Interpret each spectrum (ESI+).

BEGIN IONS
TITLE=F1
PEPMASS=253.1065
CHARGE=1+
235.096 100 C13H15O4+ (H2O lost)
209.117 16 C12H17O3+ (CO2 lost)
95.085 10 C7H11+ (C6H6O5 lost)
191.106 10 C12H15O2+ (CH2O3 lost)
81.070 9 C6H9+ (C7H8O5 lost)
220.072 8
207.101 8 C12H15O3+ (CH2O2 lost)
236.099 7
189.091 6 C12H13O2+ (CH2O2 + H2O lost)
83.085 5 C6H11+ (C7H6O5 lost)
END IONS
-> C13H17O5+; most likely C13H16O5 as [M+H]+. No structure assigned. Retention 0.1 min.

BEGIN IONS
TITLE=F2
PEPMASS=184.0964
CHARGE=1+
184.096 100 C9H14NO3+ (precursor)
139.075 53 C8H11O2+ (CH3NO lost)
81.070 36 C6H9+ (C3H5NO3 lost)
125.060 33 C7H9O2+ (C2H5NO lost)
121.101 29
167.070 26 C9H11O3+ (NH3 lost)
97.065 16 C6H9O+ (C3H5NO2 lost)
93.070 15 C7H9+ (C2H5NO3 lost)
167.106 15
67.054 14 C5H7+ (C4H7NO3 lost)
END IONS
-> Ion formula C9H14NO3+; adduct and structure open. Retention 0.1 min.
Chance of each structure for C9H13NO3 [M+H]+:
- 3-Aipta, CC(=O)C1=C(O)C(C(C)C)NC1=O, p=0.17
- other, p=0.83

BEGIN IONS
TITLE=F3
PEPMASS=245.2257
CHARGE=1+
245.226 100 C18H29+ (precursor)
133.101 25 C10H13+ (C8H16 lost)
161.132 23 C12H17+ (C6H12 lost)
147.116 20 C11H15+ (C7H14 lost)
121.101 18 C9H13+ (C9H16 lost)
95.085 17 C7H11+ (C11H18 lost)
119.085 17 C9H11+ (C9H18 lost)
175.148 17 C13H19+ (C5H10 lost)
149.132 14 C11H17+ (C7H12 lost)
163.148 14 C12H19+ (C6H10 lost)
END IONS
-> The ion is best explained as C18H29+. Retention 0.1 min.

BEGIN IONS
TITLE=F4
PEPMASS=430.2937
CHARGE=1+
214.107 100 C10H16NO4+
412.284 54 C26H38NO3+ (H2O lost)
170.117 34 C9H16NO2+
182.117 25 C10H16NO2+
430.294 22 C26H40NO4+ (precursor)
161.132 16 C12H17+
340.226 13 C22H30NO2+ (C4H10O2 lost)
271.205 12
413.286 10
394.273 9 C26H36NO2+ (2 H2O lost)
END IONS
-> C26H39NO4, [M+H]+: CCC(C)c1c(O)c(C(=O)C2C3C(C)CC(C)CC3C=CC2C2(C)OC2C)c(O)n1C or an isomer (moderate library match). Retention 0.1 min.

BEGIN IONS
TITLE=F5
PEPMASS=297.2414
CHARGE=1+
95.085 100 C7H11+
71.085 89 C5H11+
81.070 87 C6H9+
279.231 75 C18H31O2+ (H2O lost)
57.070 65 C4H9+
99.080 59 C6H11O+ (C12H22O2 lost)
109.101 53 C8H13+ (C10H20O3 lost)
67.054 52 C5H7+
83.085 50 C6H11+
69.070 50 C5H9+
END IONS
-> Ion formula C18H33O3+; adduct and structure open. Retention 0.1 min.

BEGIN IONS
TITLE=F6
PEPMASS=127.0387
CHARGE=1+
81.033 100 C5H5O+ (CH2O2 lost)
127.039 72 C6H7O3+ (precursor)
109.028 56 C6H5O2+ (H2O lost)
81.070 51
67.054 38
109.101 22
109.065 20
99.044 17 C5H7O2+ (CO lost)
85.065 16
71.049 15 C4H7O+ (C2O2 lost)
END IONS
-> Ion formula C6H7O3+; adduct and structure open. Retention 0.1 min.

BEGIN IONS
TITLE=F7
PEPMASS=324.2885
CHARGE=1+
62.060 100 C2H8NO+
276.995 50
165.065 30
81.070 23 C6H9+
95.085 20 C7H11+
57.070 14 C4H9+
83.085 13 C6H11+
324.289 12 C20H38NO2+ (precursor)
109.101 11 C8H13+
67.054 11 C5H7+
END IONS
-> Lipid: NAE 18:2 (C20H37NO2, [M+H]+). Retention 0.1 min.

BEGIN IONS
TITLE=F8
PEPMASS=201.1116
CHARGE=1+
165.091 100 C10H13O2+ (2 H2O lost)
183.102 55 C10H15O3+ (H2O lost)
201.112 37 C10H17O4+ (precursor)
79.054 36 C6H7+ (C4H10O4 lost)
93.070 33 C7H9+ (C3H8O4 lost)
119.085 31 C9H11+ (CH6O4 lost)
137.096 31 C9H13O+ (CH2O2 + H2O lost)
147.080 28 C10H11O+ (3 H2O lost)
121.101 25 C9H13+ (CH4O4 lost)
81.070 24 C6H9+ (C4H8O4 lost)
END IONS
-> Ion formula C10H17O4+; adduct and structure open. Retention 0.1 min.

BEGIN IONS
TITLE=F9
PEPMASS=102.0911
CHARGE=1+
102.091 100 C5H12NO+ (precursor)
57.070 49 C4H9+ (CH3NO lost)
55.054 27 C4H7+ (CH5NO lost)
56.050 23 C3H6N+ (C2H6O lost)
85.028 22
84.081 17 C5H10N+ (H2O lost)
83.049 13
59.061 10
60.044 9 C2H6NO+ (C3H6 lost)
85.065 9 C5H9O+ (NH3 lost)
END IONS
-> Ion formula C5H12NO+; adduct and structure open. Retention 0.1 min.

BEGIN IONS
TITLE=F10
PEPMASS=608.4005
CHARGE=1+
194.117 100 C11H16NO2+
453.305 53 C23H41N4O5+ (C8H13NO2 lost)
481.300 47 C24H41N4O6+ (C7H13NO lost)
114.055 44 C5H8NO2+
157.097 40 C7H13N2O2+
608.398 19 C31H54N5O7+ (precursor)
100.112 19 C6H14N+
58.065 19 C3H8N+
271.164 17 C13H23N2O4+
212.128 13 C11H18NO3+
END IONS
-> C31H54N5O7+; most likely C31H53N5O7 as [M+H]+. No structure assigned. Likely class: Peptidomimetics. Retention 0.1 min.
Chance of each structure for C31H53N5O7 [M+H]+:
- CCC(C)C1NC(=O)C2CCCN2C(=O)C(C(C)CC)OC(=O)CCNC(=O)C(C)N(C)C(=O)C(C(C)CC)N(C)C1=O, p=0.07
- CCC(C)C1N=C(O)C2CCCN2C(=O)C(CC(C)C)OC(=O)CCN=C(O)C(C)N(C)C(=O)C(C(C)CC)N(C)C1=O, p=0.06
- other, p=0.87

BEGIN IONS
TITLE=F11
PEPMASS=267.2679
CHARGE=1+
95.085 100 C7H11+ (C11H24O lost)
57.070 88 C4H9+
81.070 74 C6H9+ (C12H26O lost)
71.085 69 C5H11+ (C13H24O lost)
67.054 46 C5H7+
69.070 45 C5H9+ (C13H26O lost)
83.085 44 C6H11+ (C12H24O lost)
109.101 44 C8H13+ (C10H22O lost)
85.101 41 C6H13+ (C12H22O lost)
97.101 38 C7H13+ (C11H22O lost)
END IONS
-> Ion formula C18H35O+; adduct and structure open. Retention 0.1 min.

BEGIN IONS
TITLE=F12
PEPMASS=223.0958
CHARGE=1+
181.085 100 C10H13O3+ (C2H2O lost)
223.095 92 C12H15O4+ (precursor)
149.023 85 C8H5O3+ (C4H10O lost)
205.085 42 C12H13O3+ (H2O lost)
111.044 41 C6H7O2+ (C6H8O2 lost)
149.059 26 C9H9O2+ (C3H6O2 lost)
95.085 24 C7H11+ (C5H4O4 lost)
81.070 20 C6H9+ (C6H6O4 lost)
177.091 18 C11H13O2+ (CH2O2 lost)
177.054 18 C10H9O3+ (C2H6O lost)
END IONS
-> Ion formula C12H15O4+; adduct and structure open. Retention 0.1 min.

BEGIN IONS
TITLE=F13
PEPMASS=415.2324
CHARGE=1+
58.065 100 C3H8N+
312.170 45 C18H22N3O2+ (C4H9NO2 lost)
256.180 32 C16H22N3+ (C6H9NO4 lost)
119.085 27
171.149 19 C9H19N2O+
189.102 14 C11H13N2O+
330.180 13 C18H24N3O3+ (C4H7NO lost)
238.155 12 C12H20N3O2+ (C10H11NO2 lost)
214.107 11
415.230 11 C22H31N4O4+ (precursor)
END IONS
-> Level 3: C22H30N4O4 | [M+H]+ | Tentoxin or isomer | CC(C)CC1NC(=O)C(C)N(C)C(=O)CNC(=O)C(=Cc2ccccc2)N(C)C1=O. Retention 0.1 min.

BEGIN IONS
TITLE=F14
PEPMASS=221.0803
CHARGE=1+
221.080 100 C12H13O4+ (precursor)
175.075 75 C11H11O2+ (CH2O2 lost)
95.085 71
81.070 48 C6H9+ (C6H4O4 lost)
109.101 42
203.070 39 C12H11O3+ (H2O lost)
67.054 34 C5H7+ (C7H6O4 lost)
193.086 25 C11H13O3+ (CO lost)
193.049 25 C10H9O4+ (C2H4 lost)
147.080 17 C10H11O+ (C2H2O3 lost)
END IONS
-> Ion formula C12H13O4+; adduct and structure open. May be an in-source fragment. Retention 0.1 min.

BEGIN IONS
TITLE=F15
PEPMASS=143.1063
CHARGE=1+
55.054 100 C4H7+ (C4H8O2 lost)
73.028 84 C3H5O2+ (C5H10 lost)
143.106 80 C8H15O2+ (precursor)
69.070 79 C5H9+ (C3H6O2 lost)
116.972 78
83.085 72 C6H11+ (C2H4O2 lost)
97.101 68 C7H13+ (CH2O2 lost)
83.049 62 C5H7O+ (C3H8O lost)
97.065 62 C6H9O+ (C2H6O lost)
85.028 50 C4H5O2+ (C4H10 lost)
END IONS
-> Formula only (level 4): ion C8H15O2+; adduct uncertain. Retention 0.1 min.

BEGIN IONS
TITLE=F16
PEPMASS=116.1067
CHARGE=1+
116.107 100 C6H14NO+ (precursor)
57.070 36 C4H9+ (C2H5NO lost)
69.070 21 C5H9+ (CH5NO lost)
70.065 17 C4H8N+ (C2H6O lost)
89.059 12
55.054 8 C4H7+ (C2H7NO lost)
93.036 7
75.044 6
71.049 6 C4H7O+ (C2H7N lost)
98.096 5 C6H12N+ (H2O lost)
END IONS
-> Ion formula C6H14NO+; adduct and structure open. Retention 0.1 min.

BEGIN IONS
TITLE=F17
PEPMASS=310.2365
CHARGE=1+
310.237 100 C18H32NO3+ (precursor)
81.070 46 C6H9+
292.226 44 C18H30NO2+ (H2O lost)
67.054 38 C5H7+
293.209 35
95.085 26 C7H11+
69.070 20 C5H9+
57.070 18 C4H9+
83.085 15 C6H11+
97.101 15 C7H13+
END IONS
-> Ion formula C18H32NO3+; adduct and structure open. Retention 0.2 min.

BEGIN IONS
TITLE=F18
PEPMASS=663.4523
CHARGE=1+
495.264 100 C30H40O4P+ (C12H24 lost)
439.202 79 C26H32O4P+
383.140 48 C22H24O4P+
551.327 42 C34H48O4P+ (C8H16 lost)
607.392 21
496.268 17
327.077 17 C18H16O4P+
57.070 15
552.333 10
440.204 5
END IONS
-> Putatively Tris(2,4-di-tert-butylphenyl)phosphate (C42H63O4P, [M+H]+): CC(C)(C)c1ccc(OP(=O)(Oc2ccc(C(C)(C)C)cc2C(C)(C)C)Oc2ccc(C(C)(C)C)cc2C(C)(C)C)c(C(C)(C)C)c1. Class: Organic acids and derivatives > Organic phosphoric acids and derivatives. Retention 0.2 min.

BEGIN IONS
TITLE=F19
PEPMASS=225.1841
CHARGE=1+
189.163 100 C14H21+ (2 H2O lost)
95.085 98 C7H11+ (C7H14O2 lost)
123.044 83
207.065 78
81.070 77 C6H9+ (C8H16O2 lost)
109.101 74 C8H13+ (C6H12O2 lost)
69.070 64 C5H9+ (C9H16O2 lost)
83.085 61 C6H11+ (C8H14O2 lost)
113.059 55 C6H9O2+ (C8H16 lost)
97.101 54 C7H13+ (C7H12O2 lost)
END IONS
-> Ion formula C14H25O2+; adduct and structure open. Retention 0.2 min.

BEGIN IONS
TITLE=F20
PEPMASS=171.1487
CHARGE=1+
171.149 100 C9H19N2O+ (precursor)
69.070 86 C5H9+ (C4H10N2O lost)
55.054 85 C4H7+ (C5H12N2O lost)
97.101 74 C7H13+ (C2H6N2O lost)
83.085 72 C6H11+ (C3H8N2O lost)
89.071 70 C3H9N2O+ (C6H10 lost)
72.044 44 C3H6NO+ (C6H13N lost)
81.070 40 C6H9+ (C3H10N2O lost)
107.085 36 C8H11+ (CH8N2O lost)
57.070 31 C4H9+ (C5H10N2O lost)
END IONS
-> C9H19N2O+; most likely C9H18N2O as [M+H]+. No structure assigned. Retention 0.2 min.

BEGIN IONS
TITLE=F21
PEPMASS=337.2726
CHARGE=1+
95.085 100 C7H11+
81.070 86 C6H9+
109.101 75 C8H13+
69.070 65 C5H9+
67.054 60 C5H7+
337.274 57 C21H37O3+ (precursor)
83.085 50 C6H11+
97.101 40 C7H13+
93.070 38 C7H9+
55.054 31 C4H7+
END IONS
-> Ion formula C21H37O3+; adduct and structure open. Retention 0.2 min.

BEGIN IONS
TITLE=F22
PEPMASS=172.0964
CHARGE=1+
172.096 100 C8H14NO3+ (precursor)
69.070 55 C5H9+ (C3H5NO3 lost)
55.054 48 C4H7+ (C4H7NO3 lost)
83.085 40 C6H11+ (C2H3NO3 lost)
89.071 36
97.101 34 C7H13+ (CHNO3 lost)
57.070 33 C4H9+ (C4H5NO3 lost)
81.070 32 C6H9+ (C2H5NO3 lost)
109.101 30
102.018 30 C3H4NO3+ (C5H10 lost)
END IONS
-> C8H14NO3+; most likely C8H13NO3 as [M+H]+. No structure assigned. Retention 0.2 min.

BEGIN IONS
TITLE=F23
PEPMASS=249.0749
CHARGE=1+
249.075 100 C13H13O5+ (precursor)
221.080 94 C12H13O4+ (CO lost)
193.049 92 C10H9O4+ (C3H4O lost)
95.085 73
231.064 72 C13H11O4+ (H2O lost)
203.070 68 C12H11O3+ (CH2O2 lost)
221.044 68 C11H9O5+ (C2H4 lost)
205.085 65 C12H13O3+ (CO2 lost)
151.039 54 C8H7O3+ (C5H6O2 lost)
81.070 54 C6H9+ (C7H4O5 lost)
END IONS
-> Ion formula C13H13O5+; adduct and structure open. Retention 0.2 min.

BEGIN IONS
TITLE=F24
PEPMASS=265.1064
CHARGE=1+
168.078 100 C9H12O3+•
265.106 67 C14H17O5+ (precursor)
203.106 39 C13H15O2+ (CH2O3 lost)
139.039 39 C7H7O3+ (C7H10O2 lost)
81.070 15 C6H9+ (C8H8O5 lost)
83.049 15 C5H7O+ (C9H10O4 lost)
95.085 14 C7H11+ (C7H6O5 lost)
247.096 12 C14H15O4+ (H2O lost)
109.101 11 C8H13+ (C6H4O5 lost)
69.070 11 C5H9+ (C9H8O5 lost)
END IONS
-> Ion formula C14H17O5+; adduct and structure open. Retention 0.3 min.

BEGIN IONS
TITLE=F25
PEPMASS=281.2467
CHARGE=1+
69.070 100 C5H9+
83.085 96 C6H11+ (C12H22O2 lost)
97.101 92 C7H13+ (C11H20O2 lost)
81.070 73 C6H9+
95.085 69 C7H11+ (C11H22O2 lost)
245.226 66 C18H29+ (2 H2O lost)
263.236 52 C18H31O+ (H2O lost)
111.117 49 C8H15+ (C10H18O2 lost)
109.101 44 C8H13+ (C10H20O2 lost)
57.070 39 C4H9+
END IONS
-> Ion formula C18H33O2+; adduct and structure open. Likely class: Fatty Acyls. Retention 0.4 min.

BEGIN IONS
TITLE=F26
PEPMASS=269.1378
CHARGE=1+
269.137 100 C14H21O5+ (precursor)
209.116 68 C12H17O3+ (C2H4O2 lost)
225.111 59 C12H17O4+ (C2H4O lost)
207.101 47 C12H15O3+ (C2H6O2 lost)
81.070 39 C6H9+ (C8H12O5 lost)
233.080 38
95.085 36 C7H11+ (C7H10O5 lost)
136.062 35
83.085 32 C6H11+ (C8H10O5 lost)
251.126 31 C14H19O4+ (H2O lost)
END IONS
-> C14H21O5+; most likely C14H20O5 as [M+H]+. No structure assigned. Retention 0.4 min.
Chance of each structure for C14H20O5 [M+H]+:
- COc1cc(C(C)=CC(C)(O)C(C)O)oc(=O)c1C, p=0.11
- COc1cc(C(C)(O)C=C(C)C(C)O)oc(=O)c1C, p=0.04
- other, p=0.85

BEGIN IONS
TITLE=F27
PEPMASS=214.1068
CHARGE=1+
172.096 100 C8H14NO3+ (C2H2O lost)
214.107 24 C10H16NO4+ (precursor)
57.070 12 C4H9+ (C6H7NO4 lost)
86.096 10 C5H12N+ (C5H4O4 lost)
85.065 7 C5H9O+ (C5H7NO3 lost)
149.940 7
173.100 4
END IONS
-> Ion formula C10H16NO4+; adduct and structure open. Retention 0.4 min.

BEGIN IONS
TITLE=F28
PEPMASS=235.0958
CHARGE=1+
235.096 100 C13H15O4+ (precursor)
217.085 64 C13H13O3+ (H2O lost)
193.049 60 C10H9O4+ (C3H6 lost)
191.070 45 C11H11O3+ (C2H4O lost)
189.091 30 C12H13O2+ (CH2O2 lost)
175.075 23 C11H11O2+ (C2H4O2 lost)
161.096 15 C11H13O+ (C2H2O3 lost)
207.065 12 C11H11O4+ (C2H4 lost)
185.059 10 C12H9O2+ (CH6O2 lost)
174.067 8 C11H10O2+•
END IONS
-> Ion formula C13H15O4+; adduct and structure open. Retention 0.4 min.

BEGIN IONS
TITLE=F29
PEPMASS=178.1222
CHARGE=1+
178.122 100 C11H16NO+ (precursor)
119.049 48 C8H7O+ (C3H9N lost)
161.059 20
58.065 18 C3H8N+ (C8H8O lost)
133.065 13 C9H9O+ (C2H7N lost)
91.054 11 C7H7+ (C4H9NO lost)
150.091 9 C9H12NO+ (C2H4 lost)
105.070 7 C8H9+ (C3H7NO lost)
135.044 5
160.039 5
END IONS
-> Ion formula C11H16NO+; adduct and structure open. Retention 0.4 min.
Chance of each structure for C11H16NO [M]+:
- (2-formylphenyl)methyl-trimethylazanium, C[N+](C)(C)Cc1ccccc1C=O, p=0.25
- trimethyl(phenacyl)azanium, C[N+](C)(C)CC(=O)c1ccccc1, p=0.04
- (3-formylphenyl)methyl-trimethylazanium, C[N+](C)(C)Cc1cccc(C=O)c1, p=0.03
- other, p=0.68

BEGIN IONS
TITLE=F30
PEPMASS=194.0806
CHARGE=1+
137.059 100 C8H9O2+ (C2H3NO lost)
178.086 59
109.064 43 C7H9O+ (C3H3NO2 lost)
81.070 39 C6H9+ (C4H3NO3 lost)
113.963 27
131.974 19
150.091 17 C9H12NO+ (CO2 lost)
151.075 15 C9H11O2+ (HNCO lost)
133.064 12 C9H9O+ (CH3NO2 lost)
112.075 12 C6H10NO+ (C4H2O2 lost)
END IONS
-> Ion formula C10H12NO3+; adduct and structure open. Retention 0.5 min.

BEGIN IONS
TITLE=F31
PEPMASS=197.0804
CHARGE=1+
153.090 100 C9H13O2+ (CO2 lost)
197.080 62 C10H13O4+ (precursor)
125.023 50 C6H5O3+ (C4H8O lost)
181.085 49
137.059 49 C8H9O2+ (C2H4O2 lost)
142.049 46
139.039 38 C7H7O3+ (C3H6O lost)
125.059 33 C7H9O2+ (C3H4O2 lost)
180.101 29
139.075 26 C8H11O2+ (C2H2O2 lost)
END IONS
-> Ion formula C10H13O4+; adduct and structure open. Retention 0.5 min.

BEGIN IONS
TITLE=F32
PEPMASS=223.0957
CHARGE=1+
223.095 100 C12H15O4+ (precursor)
181.085 87 C10H13O3+ (C2H2O lost)
149.023 60 C8H5O3+ (C4H10O lost)
159.969 53
113.963 46
111.044 36 C6H7O2+ (C6H8O2 lost)
141.958 33
205.086 33 C12H13O3+ (H2O lost)
200.972 25
131.974 21
END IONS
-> C12H15O4+; most likely C12H14O4 as [M+H]+. No structure assigned. Retention 0.5 min.

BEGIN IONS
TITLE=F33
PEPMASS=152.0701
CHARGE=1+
110.060 100 C6H8NO+ (C2H2O lost)
152.070 18 C8H10NO2+ (precursor)
111.968 17
111.044 13 C6H7O2+ (C2H3N lost)
79.054 13 C6H7+ (C2H3NO2 lost)
107.085 13
83.049 12 C5H7O+ (C3H3NO lost)
135.044 12 C8H7O2+ (NH3 lost)
107.049 11 C7H7O+ (CH3NO lost)
129.979 11
END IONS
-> C8H10NO2+; most likely C8H9NO2 as [M+H]+. No structure assigned. Retention 0.6 min.
Chance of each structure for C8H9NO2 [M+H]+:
- Acetaminophen, CC(=O)Nc1ccc(O)cc1, p=0.04
- 3-Acetamidophenol, CC(=O)Nc1cccc(O)c1, p=0.04
- 2-Acetamidophenol, CC(=O)Nc1ccccc1O, p=0.04
- other, p=0.88

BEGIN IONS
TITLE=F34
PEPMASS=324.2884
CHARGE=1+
62.060 100 C2H8NO+
81.070 22 C6H9+
95.085 21 C7H11+
324.290 19 C20H38NO2+ (precursor)
276.995 18
83.085 13 C6H11+
69.070 11 C5H9+
57.070 11 C4H9+
240.966 11
71.085 10 C5H11+
END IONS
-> [M+H]+ of NAE 18:2, C20H37NO2 (rule-based lipid annotation). Double-bond position and branching are not determined. Retention 0.6 min.

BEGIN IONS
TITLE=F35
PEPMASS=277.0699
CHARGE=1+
231.065 100 C13H11O4+ (CH2O2 lost)
259.059 83 C14H11O5+ (H2O lost)
203.070 50 C12H11O3+ (C2H2O3 lost)
233.080 38 C13H13O4+ (CO2 lost)
277.070 25 C14H13O6+ (precursor)
205.085 21 C12H13O3+ (C2O3 lost)
217.085 14
163.148 13
175.075 13 C11H11O2+ (C3H2O4 lost)
253.880 13
END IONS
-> C14H13O6+; most likely C14H12O6 as [M+H]+. No structure assigned. Retention 0.7 min.

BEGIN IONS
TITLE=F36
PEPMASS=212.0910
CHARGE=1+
57.070 100 C4H9+ (C6H5NO4 lost)
170.081 43 C8H12NO3+ (C2H2O lost)
70.065 19 C4H8N+ (C6H6O4 lost)
85.064 15 C5H9O+ (C5H5NO3 lost)
128.034 13 C5H6NO3+ (C5H8O lost)
153.054 10 C8H9O3+ (C2H5NO lost)
167.070 9 C9H11O3+ (CH3NO lost)
151.075 9 C9H11O2+ (CH3NO2 lost)
156.065 8 C7H10NO3+ (C3H4O lost)
125.059 8 C7H9O2+ (C3H5NO2 lost)
END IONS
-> Ion formula C10H14NO4+; adduct and structure open. Retention 0.8 min.

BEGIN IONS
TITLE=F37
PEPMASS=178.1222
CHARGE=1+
178.122 100 C11H16NO+ (precursor)
119.049 40 C8H7O+ (C3H9N lost)
161.059 18
58.065 16 C3H8N+ (C8H8O lost)
133.064 11 C9H9O+ (C2H7N lost)
150.091 10 C9H12NO+ (C2H4 lost)
91.054 9 C7H7+ (C4H9NO lost)
105.070 7 C8H9+ (C3H7NO lost)
135.044 5
95.049 5 C6H7O+ (C5H9N lost)
END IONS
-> Ion formula C11H16NO+; adduct and structure open. Retention 0.9 min.
Chance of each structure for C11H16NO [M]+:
- (2-formylphenyl)methyl-trimethylazanium, C[N+](C)(C)Cc1ccccc1C=O, p=0.25
- trimethyl(phenacyl)azanium, C[N+](C)(C)CC(=O)c1ccccc1, p=0.04
- (3-formylphenyl)methyl-trimethylazanium, C[N+](C)(C)Cc1cccc(C=O)c1, p=0.03
- other, p=0.68

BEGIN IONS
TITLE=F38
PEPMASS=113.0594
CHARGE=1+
113.059 100 C6H9O2+ (precursor)
69.033 65 C4H5O+ (C2H4O lost)
72.937 11
96.080 11
67.054 8 C5H7+ (CH2O2 lost)
70.029 7
90.947 7
71.049 5 C4H7O+ (C2H2O lost)
95.049 5 C6H7O+ (H2O lost)
79.054 5
END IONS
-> Ion formula C6H9O2+; adduct and structure open. Retention 0.9 min.
Chance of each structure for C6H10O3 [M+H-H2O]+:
- (Hydroxyethyl)methacrylate, C=C(C)C(=O)OCCO, p=0.14
- other, p=0.86

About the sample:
MS platform: Q Exactive
Preparation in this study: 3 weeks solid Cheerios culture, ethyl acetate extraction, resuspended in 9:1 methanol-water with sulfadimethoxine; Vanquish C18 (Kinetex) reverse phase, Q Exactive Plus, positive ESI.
Run type: pooled QC
Method: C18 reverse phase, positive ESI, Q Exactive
Data set: Chemical and Genetic Fungal Diversity
Tags: LCMS, ALTERNARIA
